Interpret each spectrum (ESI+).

MsmsSpectrum(spectrumId="S1", z="1+", pepmass=205.0967, Mz=np.array([84.9591, 91.0540, 105.0698, 115.0541, 117.0589, 118.0647, 119.0678, 130.0647, 131.0675, 132.0431, 132.0799, 142.0649, 143.0722, 144.0797, 145.0828, 146.0597, 147.0644, 155.0599, 158.0818, 159.0915, 160.0747, 160.1120, 161.0692, 170.0600, 174.9839, 178.0495, 185.1049, 188.0704]), i=np.array([4, 14, 4, 22, 21, 100, 6, 21, 3, 6, 43, 24, 50, 51, 4, 97, 5, 4, 3, 21, 5, 3, 3, 18, 4, 5, 3, 11]), assignment=["", "C7H7+", "", "C9H7+ (C2H6N2O2 lost)", "", "C8H8N+ (piece *c1c[nH]c2ccccc12)", "", "C9H8N+ indolylmethyl (quinolinium)", "", "", "C9H10N+ (piece *Cc1c[nH]c2ccccc12)", "C10H8N+ (CH5NO2 lost)", "", "C10H10N+ (CH3NO2 lost)", "", "C9H8NO+ (C2H5NO lost)", "", "", "", "C10H11N2+ tryptophan immonium", "", "", "", "C11H8NO+ (H2O + NH3 lost)", "", "", "", "C11H10NO2+ (NH3 lost)"])
-> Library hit: Tryptophan; C11H12N2O2; [M+H]+; NC(Cc1c[nH]c2ccccc12)C(=O)O. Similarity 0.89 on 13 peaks. Retention 1.0 min.

MsmsSpectrum(spectrumId="S2", z="1+", pepmass=213.1341, Mz=np.array([70.0656, 71.0604, 72.0807, 96.0805, 105.0337, 113.0818, 114.0661, 116.0699, 121.0753, 123.0913, 124.0797, 125.0746, 126.0920, 134.0607, 142.0979, 149.0632, 149.1069, 152.0815, 153.1023, 154.0974, 167.0841, 167.1196, 168.1138, 170.0821, 194.0915, 195.1232, 211.1103, 213.1346]), i=np.array([5, 5, 5, 5, 17, 24, 13, 5, 8, 5, 7, 6, 6, 7, 17, 6, 5, 10, 9, 9, 7, 12, 11, 5, 6, 25, 5, 100]), assignment=["C4H8N+", "C3H7N2+", "C4H10N+", "C6H10N+", "C7H5O+", "C4H9N4+", "C4H8N3O+ (C5H9NO lost)", "C5H10NO2+ (C4H7N3 lost)", "C7H9N2+ (C2H8N2O2 lost)", "C7H11N2+ (C2H6N2O2 lost)", "", "", "C7H12NO+ (C2H5N3O lost)", "C8H8NO+ (CH9N3O lost)", "C6H12N3O+ (C3H5NO lost)", "", "", "C7H10N3O+ (C2H7NO lost)", "C8H13N2O+ (CH4N2O lost)", "C7H12N3O+ (C2H5NO lost)", "", "", "C8H14N3O+ (CH3NO lost)", "", "", "C9H15N4O+ (H2O lost)", "", "C9H17N4O2+ precursor"])
-> Level 4: C9H16N4O2 | [M+H]+. Retention 0.4 min.

MsmsSpectrum(spectrumId="S3", z="1+", pepmass=144.0804, Mz=np.array([77.0366, 89.0378, 90.0465, 91.0536, 92.0549, 95.0495, 102.0465, 103.0534, 104.0493, 105.0440, 115.0539, 116.0584, 117.0584, 118.0620, 126.0468, 127.0531, 128.0515, 129.0558, 134.0596, 142.0644, 144.0800]), i=np.array([1, 6, 5, 29, 1, 3, 3, 6, 1, 4, 61, 15, 52, 6, 2, 9, 8, 5, 3, 19, 100]), assignment=["", "C7H5+ (C3H5N lost)", "", "C7H7+ (C3H3N lost)", "", "", "", "C8H7+ (C2H3N lost)", "", "", "C9H7+ (CH3N lost)", "", "", "", "", "C10H7+ (NH3 lost)", "", "", "", "", "C10H10N+ precursor"])
-> Ion formula C10H10N+; adduct and structure open. Class: Indoles and derivatives. (p = 1.00). Retention 1.2 min.

MsmsSpectrum(spectrumId="S4", z="1+", pepmass=258.1605, Mz=np.array([84.0802, 100.0765, 101.0597, 105.0336, 107.0486, 108.0512, 121.0755, 122.0780, 135.0949, 152.0562, 152.1182, 153.0222, 171.0318, 189.0438, 192.1121, 205.0379, 207.0531, 217.0748, 227.1180, 234.9477]), i=np.array([2, 3, 2, 6, 100, 5, 99, 6, 2, 18, 5, 3, 3, 11, 2, 3, 9, 3, 9, 3]), assignment=["", "", "", "C7H5O+", "C7H7O+", "", "C7H9N2+", "", "", "", "C8H14N3+", "", "", "", "", "", "", "", "C14H15N2O+ (CH5N lost)", ""])
-> C15H20N3O+; most likely C15H19N3O as [M+H]+. No structure assigned. (p = 0.94). Retention 0.9 min.
Structure candidates for C15H19N3O [M+H]+, most likely first: 4-[[2-(methylamino)ethyl-pyridin-2-ylamino]methyl]phenol, CNCCN(Cc1ccc(O)cc1)c1ccccn1 (in silico) (0.21) | not listed (0.79)

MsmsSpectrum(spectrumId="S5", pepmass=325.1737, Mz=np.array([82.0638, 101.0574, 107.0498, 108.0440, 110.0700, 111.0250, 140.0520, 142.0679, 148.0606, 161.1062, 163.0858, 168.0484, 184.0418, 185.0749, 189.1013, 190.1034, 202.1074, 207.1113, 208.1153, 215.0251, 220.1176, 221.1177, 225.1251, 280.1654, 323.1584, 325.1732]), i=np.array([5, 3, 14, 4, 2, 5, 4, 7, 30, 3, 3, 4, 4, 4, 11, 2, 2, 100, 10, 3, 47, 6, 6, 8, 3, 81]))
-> Not annotated. Retention 2.1 min.

MsmsSpectrum(spectrumId="S6", z="1+", pepmass=209.1282, Mz=np.array([84.9597, 93.0581, 95.0475, 95.0705, 96.0433, 105.0327, 108.0689, 109.0745, 121.0758, 122.0238, 122.0806, 134.0951, 135.0924, 139.0354, 147.0908, 148.1088, 149.0585, 149.1067, 151.1239, 154.0606, 156.9733, 162.1274, 174.9838, 184.9698, 185.0466, 191.1178, 196.0577, 209.1279]), i=np.array([12, 17, 14, 8, 18, 81, 13, 24, 17, 8, 8, 12, 13, 9, 66, 8, 38, 14, 11, 9, 10, 8, 31, 9, 9, 14, 11, 100]), assignment=["", "", "C6H7O+", "", "C5H6NO+", "C7H5O+", "", "C6H9N2+", "C7H9N2+ (C4H8O2 lost)", "C6H4NO2+ (C5H13N lost)", "", "C9H12N+ (C2H5NO2 lost)", "C8H11N2+ (C3H6O2 lost)", "", "C9H11N2+ (C2H6O2 lost)", "", "C9H9O2+ (C2H8N2 lost)", "C9H13N2+ (C2H4O2 lost)", "C9H15N2+ (C2H2O2 lost)", "", "", "", "", "", "", "C11H15N2O+ (H2O lost)", "", "C11H17N2O2+ precursor"])
-> Ion formula C11H17N2O2+; adduct and structure open. (p = 0.98). Retention 1.3 min.

MsmsSpectrum(spectrumId="S7", z="1+", pepmass=154.0501, Mz=np.array([78.0335, 80.0498, 86.0961, 94.0294, 95.0496, 96.0430, 106.0657, 107.0495, 108.0437, 109.0472, 110.0598, 111.0605, 112.0374, 126.0550, 136.0401, 138.0161, 140.0294, 154.0499]), i=np.array([5, 10, 5, 5, 5, 4, 5, 4, 38, 4, 36, 3, 4, 26, 4, 6, 3, 100]), assignment=["C5H4N+ (C2H4O3 lost)", "C5H6N+ (C2H2O3 lost)", "", "C5H4NO+ (C2H4O2 lost)", "C6H7O+ (CHNO2 lost)", "C5H6NO+ (C2H2O2 lost)", "", "", "C6H6NO+ (CH2O2 lost)", "", "C6H8NO+ (CO2 lost)", "", "", "C6H8NO2+ (CO lost)", "C7H6NO2+ (H2O lost)", "", "", "C7H8NO3+ precursor"])
-> C7H8NO3+; most likely C7H7NO3 as [M+H]+. No structure assigned. Class: Pyridines and derivatives. (p = 0.97). Retention 0.6 min.
Structure candidates for C7H7NO3 [M+H]+, most likely first: 1-Methyl-6-oxo-1,6-dihydropyridine-3-carboxylic acid, Cn1cc(C(=O)O)ccc1=O (0.18) | not listed (0.82)

MsmsSpectrum(spectrumId="S8", z="1+", pepmass=265.1546, Mz=np.array([100.0755, 101.0591, 103.0549, 120.0808, 121.0830, 122.0609, 123.0908, 135.0548, 135.0898, 136.0765, 137.1070, 145.0762, 147.0921, 148.0742, 149.1078, 151.0883, 152.0716, 163.0872, 165.1024, 166.0873, 167.1170, 194.0504, 219.1118, 219.1501, 221.1649, 249.1255, 263.1382, 265.1552]), i=np.array([9, 4, 4, 56, 5, 3, 17, 3, 3, 3, 12, 4, 6, 4, 3, 3, 6, 5, 100, 19, 3, 10, 3, 4, 5, 3, 9, 96]), assignment=["C5H10NO+", "C5H9O2+", "C8H7+", "C8H10N+", "", "", "C7H11N2+", "", "", "", "C8H13N2+", "", "C9H11N2+", "", "", "", "C8H10NO2+", "C9H11N2O+", "C9H13N2O+", "C9H12NO2+ (C5H9NO lost)", "", "", "", "C13H19N2O+ (CH2O2 lost)", "C13H21N2O+ (CO2 lost)", "", "", "C14H21N2O3+ precursor"])
-> Ion formula probably C14H21N2O3+. (p = 0.53). Retention 0.6 min.

MsmsSpectrum(spectrumId="S9", z="1+", pepmass=144.0803, Mz=np.array([71.0494, 77.0386, 84.9579, 89.0394, 90.0428, 91.0553, 103.0531, 105.0437, 115.0541, 116.0595, 117.0592, 118.0639, 126.0450, 127.0541, 128.0522, 129.0560, 134.0575, 142.0652, 144.0806]), i=np.array([4, 4, 5, 11, 3, 29, 4, 4, 59, 9, 33, 3, 5, 11, 10, 3, 2, 19, 100]), assignment=["", "C6H5+ (C4H5N lost)", "", "C7H5+ (C3H5N lost)", "", "C7H7+ (C3H3N lost)", "C8H7+ (C2H3N lost)", "", "C9H7+ (CH3N lost)", "", "", "", "", "C10H7+ (NH3 lost)", "", "", "", "", "C10H10N+ precursor"])
-> Ion formula C10H10N+; adduct and structure open. (p = 1.00). Retention 1.2 min.

MsmsSpectrum(spectrumId="S10", z="1+", pepmass=162.0544, Mz=np.array([77.0373, 89.0376, 95.0495, 105.0476, 106.0649, 107.0488, 116.0485, 117.0522, 119.0164, 119.0480, 128.0238, 133.0541, 134.0605, 143.0374, 144.0435, 144.0792, 145.0183, 145.0495, 146.0596, 159.0354, 162.0538]), i=np.array([5, 36, 6, 9, 6, 20, 100, 7, 7, 5, 12, 6, 33, 5, 77, 7, 8, 8, 12, 5, 47]), assignment=["C6H5+ (C3H3NO2 lost)", "C7H5+ (C2H3NO2 lost)", "C6H7O+ (C3HNO lost)", "", "C7H8N+ (C2O2 lost)", "C7H7O+ (C2HNO lost)", "C8H6N+ (CH2O2 lost)", "", "", "C8H7O+ (HNCO lost)", "", "", "C8H8NO+ (CO lost)", "", "C9H6NO+ (H2O lost)", "", "", "", "", "", "C9H8NO2+ precursor"])
-> Ion formula C9H8NO2+; adduct and structure open. (p = 1.00). Retention 1.5 min.

MsmsSpectrum(spectrumId="S11", z="1+", pepmass=208.0598, Mz=np.array([92.0486, 116.0490, 134.0596, 144.0442, 145.0476, 148.0388, 162.0546, 163.0578, 174.9845]), i=np.array([3, 14, 17, 25, 2, 9, 100, 7, 4]), assignment=["", "C8H6N+ (C2H4O4 lost)", "C8H8NO+ (C2H2O3 lost)", "C9H6NO+ (CH2O2 + H2O lost)", "", "C8H6NO2+ (C2H4O2 lost)", "C9H8NO2+ (CH2O2 lost)", "", ""])
-> C10H10NO4+; most likely C10H9NO4 as [M+H]+. No structure assigned. Class: Indoles and derivatives. (p = 1.00). Retention 1.5 min.
Structure candidates for C10H9NO4 [M+H]+, most likely first: 2-(7-hydroxy-2-oxo-1,3-dihydroindol-3-yl)acetic acid, O=C(O)CC1C(=O)Nc2c(O)cccc21 (0.14) | 2-(6-hydroxy-2-oxo-1,3-dihydroindol-3-yl)acetic acid, O=C(O)CC1C(=O)Nc2cc(O)ccc21 (0.05) | 2-(5-hydroxy-2-oxo-1,3-dihydroindol-3-yl)acetic acid, O=C(O)CC1C(=O)Nc2ccc(O)cc21 (in silico) (0.03) | not listed (0.78)

MsmsSpectrum(spectrumId="S12", z="1+", pepmass=144.0803, Mz=np.array([77.0369, 84.9572, 89.0394, 90.0457, 91.0540, 92.0544, 102.0462, 103.0544, 105.0439, 115.0532, 116.0584, 117.0588, 118.0668, 126.0460, 127.0531, 128.0528, 129.0509, 142.0643, 144.0799]), i=np.array([3, 5, 5, 5, 25, 2, 3, 8, 6, 58, 10, 49, 8, 3, 8, 6, 2, 15, 100]), assignment=["C6H5+ (C4H5N lost)", "", "C7H5+ (C3H5N lost)", "", "C7H7+ (C3H3N lost)", "", "", "C8H7+ (C2H3N lost)", "", "C9H7+ (CH3N lost)", "", "", "C8H8N+ (C2H2 lost)", "", "C10H7+ (NH3 lost)", "", "", "", "C10H10N+ precursor"])
-> Ion formula C10H10N+; adduct and structure open. (p = 1.00). Retention 1.2 min.

MsmsSpectrum(spectrumId="S13", z="1+", pepmass=247.1072, Mz=np.array([107.0475, 118.0635, 127.0063, 128.0631, 129.0691, 130.0648, 132.0807, 144.0798, 146.0593, 146.0957, 147.0912, 155.0385, 156.0807, 157.0831, 159.0305, 160.0772, 167.0743, 170.0581, 174.0925, 179.0027, 184.0753, 188.0710, 197.0128, 199.0615, 201.1094, 202.0862, 230.0790, 245.1356]), i=np.array([7, 24, 8, 10, 28, 26, 24, 22, 16, 7, 7, 6, 100, 13, 9, 5, 6, 16, 11, 6, 12, 13, 8, 10, 6, 7, 7, 9]), assignment=["C7H7O+", "C8H8N+", "", "", "C10H9+", "C9H8N+", "C9H10N+", "C10H10N+", "C9H8NO+", "C10H12N+", "C9H11N2+", "", "C11H10N+ (C2H5NO3 lost)", "", "", "C10H10NO+ (C3H5NO2 lost)", "", "C11H8NO+ (C2H7NO2 lost)", "C11H12NO+ (C2H3NO2 lost)", "", "C12H10NO+ (CH5NO2 lost)", "C11H10NO2+ (C2H5NO lost)", "", "", "", "C12H12NO2+ (CH3NO lost)", "C13H12NO3+ (NH3 lost)", ""])
-> C13H15N2O3+; most likely C13H14N2O3 as [M+H]+. No structure assigned. (p = 0.94). Retention 1.4 min.
Structure candidates for C13H14N2O3 [M+H]+, most likely first: O=C(O)C1Cc2c([nH]c3ccccc23)C(CO)N1 (0.38) | 3-(2-acetyl-1H-indol-3-yl)-2-aminopropanoic acid, CC(=O)c1[nH]c2ccccc2c1CC(N)C(=O)O (0.04) | 3-(3-acetylindol-3-yl)-2-aminopropanoic acid, CC(=O)C1(CC(N)C(=O)O)C=Nc2ccccc21 (0.03) | not listed (0.55)

MsmsSpectrum(spectrumId="S14", z="1+", pepmass=152.0708, Mz=np.array([65.0394, 82.0652, 92.0494, 93.0334, 93.0567, 109.0520, 110.0600, 111.0440, 111.0627, 121.0394, 134.0597, 152.0705]), i=np.array([11, 5, 17, 22, 7, 12, 100, 15, 4, 11, 3, 11]), assignment=["C5H5+ (C3H5NO2 lost)", "C5H8N+ (C3H2O2 lost)", "C6H6N+ (C2H4O2 lost)", "C6H5O+ (C2H5NO lost)", "", "", "C6H8NO+ (C2H2O lost)", "C6H7O2+ (C2H3N lost)", "", "", "", "C8H10NO2+ precursor"])
-> Ion formula C8H10NO2+; adduct and structure open. (p = 1.00). Retention 0.6 min.

MsmsSpectrum(spectrumId="S15", z="1+", pepmass=120.0808, Mz=np.array([77.0388, 91.0544, 92.0579, 93.0607, 95.0489, 102.0455, 103.0541, 104.0576, 105.0446, 106.0471, 107.0721, 118.0663, 120.0813]), i=np.array([35, 41, 3, 4, 33, 10, 100, 11, 69, 3, 3, 7, 18]), assignment=["C6H5+ (C2H5N lost)", "C7H7+ (CH3N lost)", "", "", "", "", "C8H7+ (NH3 lost)", "", "", "", "", "", "C8H10N+ precursor"])
-> Ion formula C8H10N+; adduct and structure open. May be an in-source fragment. (p = 1.00). Retention 0.5 min.

MsmsSpectrum(spectrumId="S16", z="1+", pepmass=205.0974, Mz=np.array([91.0541, 115.0540, 116.0575, 117.0587, 118.0650, 119.0676, 130.0648, 132.0808, 133.0819, 142.0651, 143.0726, 144.0805, 145.0842, 146.0601, 147.0633, 155.0602, 159.0915, 160.0762, 170.0605, 171.0633, 188.0706]), i=np.array([7, 18, 2, 12, 96, 5, 19, 34, 2, 21, 43, 49, 3, 100, 7, 5, 17, 4, 20, 2, 16]), assignment=["C7H7+", "C9H7+ (C2H6N2O2 lost)", "", "", "C8H8N+ (piece *c1c[nH]c2ccccc12)", "", "C9H8N+ indolylmethyl (quinolinium)", "C9H10N+ (piece *Cc1c[nH]c2ccccc12)", "", "C10H8N+ (CH5NO2 lost)", "", "C10H10N+ (CH3NO2 lost)", "", "C9H8NO+ (C2H5NO lost)", "", "", "C10H11N2+ tryptophan immonium", "", "C11H8NO+ (H2O + NH3 lost)", "", "C11H10NO2+ (NH3 lost)"])
-> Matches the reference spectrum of Tryptophan. Formula C11H12N2O2, ion [M+H]+, structure NC(Cc1c[nH]c2ccccc12)C(=O)O. Regioisomers cannot be ruled out by MS2. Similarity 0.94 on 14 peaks. Retention 0.8 min.

MsmsSpectrum(spectrumId="S17", z="1+", pepmass=180.1022, Mz=np.array([79.0536, 91.0540, 103.0539, 105.0438, 105.0695, 107.0508, 107.0734, 108.0802, 118.0650, 119.0731, 120.0797, 122.0597, 132.0810, 133.0856, 134.0963, 135.0990, 137.1087, 164.0737, 178.1232, 180.1018]), i=np.array([2, 7, 7, 2, 7, 2, 7, 2, 14, 52, 4, 3, 5, 3, 100, 6, 3, 2, 8, 4]), assignment=["", "C7H7+ (C3H7NO2 lost)", "C8H7+ (C2H7NO2 lost)", "", "C8H9+ (C2H5NO2 lost)", "", "", "", "C8H8N+ (C2H6O2 lost)", "", "C8H10N+ (C2H4O2 lost)", "", "C9H10N+ (CH4O2 lost)", "", "C9H12N+ (CH2O2 lost)", "", "", "", "", "C10H14NO2+ precursor"])
-> C10H14NO2+; most likely C10H13NO2 as [M+H]+. No structure assigned. (p = 0.97). Retention 0.5 min.
Structure candidates for C10H13NO2 [M+H]+, most likely first: N-Methylphenylalanine, CNC(Cc1ccccc1)C(=O)O (0.46) | not listed (0.54)

MsmsSpectrum(spectrumId="S18", z="1+", pepmass=190.0489, Mz=np.array([83.0468, 84.9582, 89.0379, 91.0521, 92.0491, 100.0756, 107.0492, 107.0724, 116.0496, 126.1268, 132.0778, 134.0587, 144.0444, 144.0797, 146.0614, 148.0391, 162.0541, 163.0569, 188.1072, 188.1637]), i=np.array([4, 5, 5, 5, 9, 15, 5, 8, 30, 5, 6, 32, 46, 17, 5, 9, 100, 7, 28, 8]), assignment=["", "", "C7H5+", "", "C6H6N+ (C4H2O3 lost)", "", "C7H7O+ (C3HNO2 lost)", "", "C8H6N+ (C2H2O3 lost)", "", "", "C8H8NO+ (C2O2 lost)", "C9H6NO+ (CH2O2 lost)", "", "C9H8NO+ (CO2 lost)", "C8H6NO2+ (C2H2O lost)", "C9H8NO2+ (CO lost)", "", "", ""])
-> Ion formula C10H8NO3+; adduct and structure open. (p = 1.00). Retention 1.5 min.

MsmsSpectrum(spectrumId="S19", z="1+", pepmass=182.0816, Mz=np.array([77.0389, 91.0542, 92.0569, 94.0648, 95.0489, 103.0527, 105.0442, 107.0490, 109.0659, 118.0657, 119.0491, 120.0512, 121.0762, 122.0593, 123.0442, 123.0908, 124.0479, 135.0906, 136.0759, 137.0787, 137.1074, 138.0555, 138.1053, 147.0438, 148.0396, 165.0553, 166.0497, 180.1035]), i=np.array([3, 100, 5, 3, 40, 4, 13, 16, 4, 8, 68, 5, 3, 3, 53, 2, 4, 4, 74, 5, 3, 3, 3, 7, 25, 2, 4, 5]), assignment=["C6H5+ phenyl", "C7H7+ benzyl/tropylium", "", "", "C6H7O+ (piece *c1ccc(O)cc1)", "C8H7+ (CH5NO3 lost)", "", "C7H7O+ hydroxybenzyl", "C7H9O+ (piece *Cc1ccc(O)cc1)", "C8H8N+ (CH2O2 + H2O lost)", "C8H7O+ (CH5NO2 lost)", "", "", "", "C7H7O2+ (C2H5NO lost)", "", "", "", "C8H10NO+ tyrosine immonium", "", "", "", "", "C9H7O2+ (H2O + NH3 lost)", "", "C9H9O3+ (NH3 lost)", "", ""])
-> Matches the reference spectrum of Tyrosine. Formula C9H11NO3, ion [M+H]+, structure NC(Cc1ccc(O)cc1)C(=O)O. Regioisomers cannot be ruled out by MS2. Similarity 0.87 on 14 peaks. Retention 0.4 min.

MsmsSpectrum(spectrumId="S20", z="1+", pepmass=264.1445, Mz=np.array([84.0441, 85.0289, 86.0961, 87.0320, 98.0961, 100.0217, 114.0560, 120.0810, 126.0553, 128.1071, 131.0578, 132.0643, 132.1021, 135.0914, 136.0627, 144.0669, 147.0915, 152.0707, 165.1031, 182.1181, 190.0720, 200.1290, 201.1318, 218.1387, 228.1231, 235.1472, 246.1340, 262.1169]), i=np.array([3, 5, 27, 13, 5, 8, 3, 4, 5, 14, 28, 3, 20, 6, 7, 6, 3, 4, 4, 26, 5, 100, 9, 5, 20, 3, 13, 4]), assignment=["", "C4H5O2+", "C5H12N+", "", "C6H12N+", "", "", "C8H10N+", "C6H8NO2+", "C7H14NO+", "", "", "C6H14NO2+", "", "", "C6H10NO3+", "", "C8H10NO2+", "", "C10H16NO2+ (CH6O4 lost)", "C7H12NO5+ (C4H10O lost)", "C10H18NO3+ (CH2O2 + H2O lost)", "", "C10H20NO4+ (CH2O2 lost)", "C11H18NO4+ (2 H2O lost)", "", "C11H20NO5+ (H2O lost)", ""])
-> C11H22NO6+; most likely C11H21NO6 as [M+H]+. No structure assigned. (p = 0.96). Retention 0.4 min.
Structure candidates for C11H21NO6 [M+H]+, most likely first: CC(C)CC(NCC(=O)C(O)C(O)CO)C(=O)O (0.19) | CC(C)CC(NCC1(O)OCC(O)C1O)C(=O)O (in silico) (0.16) | not listed (0.65)

MsmsSpectrum(spectrumId="S21", z="1+", pepmass=214.0530, Mz=np.array([82.0631, 84.9621, 95.0482, 105.0358, 106.0361, 108.0437, 109.0522, 110.0600, 111.0139, 111.0453, 112.0175, 112.0395, 126.0364, 126.0651, 137.0069, 138.0001, 139.0080, 140.0148, 151.0383, 152.0697, 154.0318, 155.0400, 156.0312, 171.0334, 189.0435, 194.0915, 197.0478, 207.0549]), i=np.array([6, 5, 5, 7, 10, 21, 48, 85, 30, 4, 4, 7, 11, 8, 7, 6, 83, 27, 7, 7, 100, 44, 6, 5, 4, 5, 5, 6]), assignment=["", "", "C6H7O+", "C4H9OS+", "", "C6H6NO+", "", "C6H8NO+", "", "C6H7O2+", "", "C5H6NO2+", "C6H8NS+ (C3H4O3 lost)", "", "C7H5OS+ (C2H7NO2 lost)", "C6H4NOS+ (C3H8O2 lost)", "", "C6H6NOS+ (C3H6O2 lost)", "C8H7O3+ (CH5NS lost)", "C8H10NO2+ (CH2OS lost)", "C7H8NOS+ (C2H4O2 lost)", "", "", "", "", "", "", ""])
-> Ion formula C9H12NO3S+; adduct and structure open. (p = 0.98). Retention 0.9 min.

MsmsSpectrum(spectrumId="S22", z="1+", pepmass=214.1191, Mz=np.array([72.0811, 82.0651, 94.0661, 95.0604, 101.0599, 106.0648, 112.0745, 113.0812, 114.0664, 115.0507, 123.0918, 125.0709, 134.0609, 134.0972, 140.0725, 142.0979, 152.0756, 152.1081, 153.1038, 154.0978, 166.0883, 167.1197, 168.1152, 194.0841, 194.1173, 195.1213, 196.1084, 214.1208]), i=np.array([18, 67, 15, 16, 52, 14, 15, 18, 100, 64, 14, 65, 28, 24, 14, 55, 30, 21, 26, 48, 19, 21, 22, 14, 25, 22, 90, 81]), assignment=["C4H10N+", "C5H8N+", "C6H8N+", "C5H7N2+", "C5H9O2+", "C7H8N+", "C6H10NO+", "", "C4H8N3O+", "C4H7N2O2+ (C5H9NO lost)", "C7H11N2+ (C2H5NO3 lost)", "C6H9N2O+ (C3H7NO2 lost)", "C8H8NO+ (CH8N2O2 lost)", "", "", "C6H12N3O+ (C3H4O2 lost)", "", "", "C8H13N2O+ (CH3NO2 lost)", "C7H12N3O+ (C2H4O2 lost)", "", "", "", "", "", "", "C9H14N3O2+ (H2O lost)", "C9H16N3O3+ precursor"])
-> Ion formula probably C9H16N3O3+. (p = 0.76). Retention 0.4 min.

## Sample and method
Organism or sample type: Homo sapiens
Acquired on: impact
Clinical group: type 1 diabetes
Extract: methanol-water (1:1)
Method: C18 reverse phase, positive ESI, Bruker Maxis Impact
Material: feces
Dataset: SEED Grants - - Fecal
Accession: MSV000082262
